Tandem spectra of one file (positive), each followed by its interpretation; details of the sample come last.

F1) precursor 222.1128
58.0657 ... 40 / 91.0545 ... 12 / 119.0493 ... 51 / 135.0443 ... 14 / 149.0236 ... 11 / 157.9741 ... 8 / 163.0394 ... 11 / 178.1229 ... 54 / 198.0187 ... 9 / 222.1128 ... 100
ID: Composition C12H16NO3+; not identified further. (p = 1.00). Eluted at 8.2 min.
Structure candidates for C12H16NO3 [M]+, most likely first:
  9% C[N+](C)(C)CC(=O)c1ccc(C(=O)O)cc1 (in silico)
  7% C[N+](C)(C)C(C(=O)O)C(=O)c1ccccc1 (in silico)
  84% none of these
Peak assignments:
  58.0657 C3H8N+
  91.0545 C7H7+
  119.0493 C8H7O+
  135.0443 C8H7O2+
  149.0236 C8H5O3+
  163.0394 C9H7O3+
  178.1229 C11H16NO+
  222.1128 precursor

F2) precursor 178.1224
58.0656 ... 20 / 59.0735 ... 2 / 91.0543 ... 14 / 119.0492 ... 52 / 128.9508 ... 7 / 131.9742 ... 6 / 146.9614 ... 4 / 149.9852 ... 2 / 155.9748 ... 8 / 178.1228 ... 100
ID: Composition C11H16NO+; not identified further. (p = 1.00). Eluted at 7.9 min.
Structure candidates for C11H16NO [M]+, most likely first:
  28% (2-formylphenyl)methyl-trimethylazanium, C[N+](C)(C)Cc1ccccc1C=O
  17% trimethyl(phenacyl)azanium, C[N+](C)(C)CC(=O)c1ccccc1
  11% (3-formylphenyl)methyl-trimethylazanium, C[N+](C)(C)Cc1cccc(C=O)c1
  7% (4-formylphenyl)methyl-trimethylazanium, C[N+](C)(C)Cc1ccc(C=O)cc1
  37% none of these
Peak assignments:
  58.0656 C3H8N+
  91.0543 C7H7+
  119.0492 C8H7O+
  178.1228 precursor

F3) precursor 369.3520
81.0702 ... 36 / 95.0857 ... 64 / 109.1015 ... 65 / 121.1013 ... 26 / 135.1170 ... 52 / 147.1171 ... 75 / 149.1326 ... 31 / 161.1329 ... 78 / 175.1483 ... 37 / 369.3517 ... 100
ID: Composition C27H45+; not identified further. Class: Steroids and steroid derivatives. (p = 1.00). Eluted at 8.7 min.
Peak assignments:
  81.0702 C6H9+
  95.0857 C7H11+
  109.1015 C8H13+
  135.1170 C10H15+
  147.1171 C11H15+
  149.1326 C11H17+
  161.1329 C12H17+
  175.1483 C13H19+
  369.3517 precursor

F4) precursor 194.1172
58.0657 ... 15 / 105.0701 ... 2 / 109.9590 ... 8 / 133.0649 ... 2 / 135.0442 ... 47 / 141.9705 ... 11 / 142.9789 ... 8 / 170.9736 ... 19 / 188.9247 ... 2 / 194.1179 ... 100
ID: Composition C11H16NO2+; not identified further. (p = 0.99). Eluted at 8.5 min.
Structure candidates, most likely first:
  6% 4-[2-(methylamino)propyl]benzoic acid, CNC(C)Cc1ccc(C(=O)O)cc1 as [M+H]+
  6% 3,4-Methylenedioxy-N-methylamphetamine (MDMA), CNC(C)Cc1ccc2c(c1)OCO2 as [M+H]+
  5% (4-carboxyphenyl)methyl-trimethylazanium, C[N+](C)(C)Cc1ccc(C(=O)O)cc1 as [M]+
  83% none of these
Peak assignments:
  58.0657 C3H8N+
  105.0701 C8H9+
  133.0649 C9H9O+
  135.0442 C8H7O2+
  194.1179 precursor

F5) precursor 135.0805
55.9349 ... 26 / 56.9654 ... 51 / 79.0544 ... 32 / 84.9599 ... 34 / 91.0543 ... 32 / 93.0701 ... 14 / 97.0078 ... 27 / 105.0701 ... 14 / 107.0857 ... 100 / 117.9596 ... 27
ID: Composition C9H11O+; not identified further. Possibly formed in the source. (p = 0.99). Eluted at 8.3 min.
Peak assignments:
  79.0544 C6H7+
  91.0543 C7H7+
  93.0701 C7H9+
  105.0701 C8H9+
  107.0857 C8H11+

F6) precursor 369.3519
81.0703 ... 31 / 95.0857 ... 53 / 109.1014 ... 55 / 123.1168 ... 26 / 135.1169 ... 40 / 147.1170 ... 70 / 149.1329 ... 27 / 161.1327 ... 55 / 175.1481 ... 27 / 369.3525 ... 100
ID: Composition C27H45+; not identified further. Class: Steroids and steroid derivatives. (p = 1.00). Eluted at 8.5 min.
Peak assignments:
  81.0703 C6H9+
  95.0857 C7H11+
  109.1014 C8H13+
  123.1168 C9H15+
  135.1169 C10H15+
  147.1170 C11H15+
  149.1329 C11H17+
  161.1327 C12H17+
  175.1481 C13H19+
  369.3525 precursor

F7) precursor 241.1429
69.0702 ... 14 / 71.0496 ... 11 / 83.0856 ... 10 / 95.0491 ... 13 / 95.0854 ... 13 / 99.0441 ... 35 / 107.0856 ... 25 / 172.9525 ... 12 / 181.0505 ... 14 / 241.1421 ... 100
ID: C13H21O4+; most likely C13H20O4 as [M+H]+. No structure assigned. (p = 0.95). Eluted at 8.4 min.
Structure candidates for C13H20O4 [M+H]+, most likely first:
  9% 9-hydroxy-3-methyl-8-oxo-dodec-trans-6-en-4-olide, CCCC(O)C(=O)C=CCC1OC(=O)CC1C
  3% CC1=CC(=O)C2(O1)C(C)(C)CC(O)CC2(C)O
  88% none of these
Peak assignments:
  69.0702 C5H9+
  71.0496 C4H7O+
  83.0856 C6H11+
  95.0491 C6H7O+
  95.0854 C7H11+
  99.0441 C5H7O2+
  107.0856 C8H11+
  241.1421 precursor

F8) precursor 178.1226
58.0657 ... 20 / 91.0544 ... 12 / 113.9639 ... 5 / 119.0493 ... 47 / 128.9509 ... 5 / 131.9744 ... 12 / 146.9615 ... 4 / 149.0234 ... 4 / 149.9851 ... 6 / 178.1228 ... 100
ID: Composition C11H16NO+; not identified further. (p = 0.99). Eluted at 8.2 min.
Structure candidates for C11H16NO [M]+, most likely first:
  30% (2-formylphenyl)methyl-trimethylazanium, C[N+](C)(C)Cc1ccccc1C=O
  27% (3-formylphenyl)methyl-trimethylazanium, C[N+](C)(C)Cc1cccc(C=O)c1
  10% trimethyl(phenacyl)azanium, C[N+](C)(C)CC(=O)c1ccccc1
  8% (4-formylphenyl)methyl-trimethylazanium, C[N+](C)(C)Cc1ccc(C=O)cc1
  25% none of these
Peak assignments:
  58.0657 C3H8N+
  91.0544 C7H7+
  119.0493 C8H7O+
  178.1228 precursor

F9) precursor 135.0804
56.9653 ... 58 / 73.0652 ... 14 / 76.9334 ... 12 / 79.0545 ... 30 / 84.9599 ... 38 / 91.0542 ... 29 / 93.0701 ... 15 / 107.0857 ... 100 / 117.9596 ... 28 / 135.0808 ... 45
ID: Composition C9H11O+; not identified further. Possibly formed in the source. (p = 1.00). Eluted at 8.1 min.
Peak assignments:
  79.0545 C6H7+
  91.0542 C7H7+
  93.0701 C7H9+
  107.0857 C8H11+
  135.0808 precursor

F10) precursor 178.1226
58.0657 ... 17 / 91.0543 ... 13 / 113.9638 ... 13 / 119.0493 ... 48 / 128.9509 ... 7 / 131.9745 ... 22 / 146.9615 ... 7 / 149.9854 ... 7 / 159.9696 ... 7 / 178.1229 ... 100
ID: Composition C11H16NO+; not identified further. (p = 0.99). Eluted at 8.4 min.
Structure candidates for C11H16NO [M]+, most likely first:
  30% (2-formylphenyl)methyl-trimethylazanium, C[N+](C)(C)Cc1ccccc1C=O
  27% (3-formylphenyl)methyl-trimethylazanium, C[N+](C)(C)Cc1cccc(C=O)c1
  10% trimethyl(phenacyl)azanium, C[N+](C)(C)CC(=O)c1ccccc1
  8% (4-formylphenyl)methyl-trimethylazanium, C[N+](C)(C)Cc1ccc(C=O)cc1
  25% none of these
Peak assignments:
  58.0657 C3H8N+
  91.0543 C7H7+
  119.0493 C8H7O+
  178.1229 precursor

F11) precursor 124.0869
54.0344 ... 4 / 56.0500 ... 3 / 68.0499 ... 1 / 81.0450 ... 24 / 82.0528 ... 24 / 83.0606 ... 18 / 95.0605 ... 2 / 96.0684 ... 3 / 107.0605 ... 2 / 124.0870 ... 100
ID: Composition C6H10N3+; not identified further. (p = 1.00). Eluted at 7.5 min.
Peak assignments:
  54.0344 C3H4N+
  56.0500 C3H6N+
  68.0499 C4H6N+
  81.0450 C4H5N2+
  83.0606 C4H7N2+
  95.0605 C5H7N2+
  107.0605 C6H7N2+
  124.0870 precursor

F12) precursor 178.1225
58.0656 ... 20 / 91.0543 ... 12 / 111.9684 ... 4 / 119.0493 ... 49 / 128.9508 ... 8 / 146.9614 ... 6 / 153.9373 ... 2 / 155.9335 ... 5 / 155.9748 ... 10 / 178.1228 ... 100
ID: Composition C11H16NO+; not identified further. (p = 1.00). Eluted at 7.7 min.
Structure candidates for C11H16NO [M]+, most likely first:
  28% (2-formylphenyl)methyl-trimethylazanium, C[N+](C)(C)Cc1ccccc1C=O
  17% trimethyl(phenacyl)azanium, C[N+](C)(C)CC(=O)c1ccccc1
  11% (3-formylphenyl)methyl-trimethylazanium, C[N+](C)(C)Cc1cccc(C=O)c1
  7% (4-formylphenyl)methyl-trimethylazanium, C[N+](C)(C)Cc1ccc(C=O)cc1
  37% none of these
Peak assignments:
  58.0656 C3H8N+
  91.0543 C7H7+
  119.0493 C8H7O+
  178.1228 precursor

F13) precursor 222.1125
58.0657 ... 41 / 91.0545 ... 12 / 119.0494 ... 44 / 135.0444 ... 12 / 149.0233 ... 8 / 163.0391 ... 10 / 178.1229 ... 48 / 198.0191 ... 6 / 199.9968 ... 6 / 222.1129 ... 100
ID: Composition C12H16NO3+; not identified further. (p = 1.00). Eluted at 8.4 min.
Structure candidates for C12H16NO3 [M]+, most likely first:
  9% C[N+](C)(C)CC(=O)c1ccc(C(=O)O)cc1 (in silico)
  7% C[N+](C)(C)C(C(=O)O)C(=O)c1ccccc1 (in silico)
  84% none of these
Peak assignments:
  58.0657 C3H8N+
  91.0545 C7H7+
  119.0494 C8H7O+
  135.0444 C8H7O2+
  149.0233 C8H5O3+
  163.0391 C9H7O3+
  178.1229 C11H16NO+
  222.1129 precursor

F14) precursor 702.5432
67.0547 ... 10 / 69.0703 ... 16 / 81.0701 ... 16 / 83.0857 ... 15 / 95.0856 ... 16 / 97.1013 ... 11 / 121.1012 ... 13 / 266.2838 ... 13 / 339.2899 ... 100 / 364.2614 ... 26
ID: [M+H]+ of PE O-34:2, C39H76NO7P. (p = 0.91). Eluted at 7.8 min.
Peak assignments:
  67.0547 C5H7+
  69.0703 C5H9+
  81.0701 C6H9+
  83.0857 C6H11+
  95.0856 C7H11+
  97.1013 C7H13+
  266.2838 C18H36N+
  339.2899 C21H39O3+
  364.2614 C18H39NO4P+

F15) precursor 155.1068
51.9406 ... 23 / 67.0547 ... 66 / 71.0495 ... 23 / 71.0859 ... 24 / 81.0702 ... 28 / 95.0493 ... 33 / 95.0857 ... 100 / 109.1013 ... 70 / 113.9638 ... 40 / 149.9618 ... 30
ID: Composition C9H15O2+; not identified further. (p = 1.00). Eluted at 8.5 min.
Structure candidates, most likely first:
  5% 5-pentyl-3H-furan-2-one, CCCCCC1=CCC(=O)O1 as [M+H]+
  5% 4-oxononanoic acid, CCCCCC(=O)CCC(=O)O as [M+H-H2O]+
  90% none of these
Peak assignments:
  67.0547 C5H7+
  71.0495 C4H7O+
  71.0859 C5H11+
  81.0702 C6H9+
  95.0493 C6H7O+
  95.0857 C7H11+
  109.1013 C8H13+

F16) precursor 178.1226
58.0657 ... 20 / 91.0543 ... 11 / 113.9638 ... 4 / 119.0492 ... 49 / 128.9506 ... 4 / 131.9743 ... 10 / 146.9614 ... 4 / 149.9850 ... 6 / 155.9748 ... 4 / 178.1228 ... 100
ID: Composition C11H16NO+; not identified further. Possibly formed in the source. (p = 0.99). Eluted at 8.1 min.
Peak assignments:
  58.0657 C3H8N+
  91.0543 C7H7+
  119.0492 C8H7O+
  178.1228 precursor

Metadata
Organism: Homo sapiens
Acquired on: Q Exactive
Preparation in this study: Dry swabs extracted with ethanol-water (9:1) or methanol for urine, with sulfa drug internal standards; reverse-phase C18 LC-MS, positive electrospray, Q Exactive.
Method: C18 positive ESI, Q Exactive
Material: arm skin
Extract: ethanol-water (9:1)
Clinical group: healthy
Study: Amerindians UrbanizationGradient
MassIVE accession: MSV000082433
